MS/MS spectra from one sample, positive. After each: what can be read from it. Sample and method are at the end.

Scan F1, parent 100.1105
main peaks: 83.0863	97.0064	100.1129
Composition C6H14N+; not identified further. Retention time: 8.9 min.

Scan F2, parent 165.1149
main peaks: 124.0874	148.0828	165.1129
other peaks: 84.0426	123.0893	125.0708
Composition C8H13N4+; not identified further. Retention time: 9.2 min.

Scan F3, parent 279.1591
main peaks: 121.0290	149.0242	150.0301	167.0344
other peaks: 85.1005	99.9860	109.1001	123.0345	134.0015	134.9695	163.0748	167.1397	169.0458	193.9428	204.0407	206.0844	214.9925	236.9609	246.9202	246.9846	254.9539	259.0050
Assigned ions: 149.0242 C8H5O3+, 121.0290 C7H5O2+. C16H23O4+; most likely C16H22O4 as [M+H]+. No structure assigned. Class: Benzene and substituted derivatives. Retention time: 6.1 min.
Ranked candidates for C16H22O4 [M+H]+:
- Octyl hydrogen phthalate, CCCCCCCCOC(=O)c1ccccc1C(=O)O, p=0.16
- Diisobutyl phthalate, CC(C)COC(=O)c1ccccc1C(=O)OCC(C)C, p=0.04
- di-sec-butyl phthalate, CCC(C)OC(=O)c1ccccc1C(=O)OC(C)CC, p=0.04
- not listed, p=0.76

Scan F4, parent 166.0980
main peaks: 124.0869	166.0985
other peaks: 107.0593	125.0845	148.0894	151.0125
Main product ions: 124.0869 C6H10N3+, 107.0593 C6H7N2+. C8H12N3O+; most likely C8H11N3O as [M+H]+. No structure assigned. Retention time: 9.0 min.
Ranked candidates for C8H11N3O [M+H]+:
- N-(2,4-diaminophenyl)acetamide, CC(=O)Nc1ccc(N)cc1N, p=0.06
- CC(=O)Nc1ccc(C)c(N)n1 (in silico), p=0.05
- CC(=O)Nc1nc(N)ccc1C (in silico), p=0.04
- CC(=O)Nc1cc(C)cc(N)n1 (in silico), p=0.04
- not listed, p=0.81

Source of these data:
Instrument: impact
Study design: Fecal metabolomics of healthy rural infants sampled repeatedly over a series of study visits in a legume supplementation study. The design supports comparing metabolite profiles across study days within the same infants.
Run type: blank
Method: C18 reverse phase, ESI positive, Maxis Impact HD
Project: Malawi Legume Study
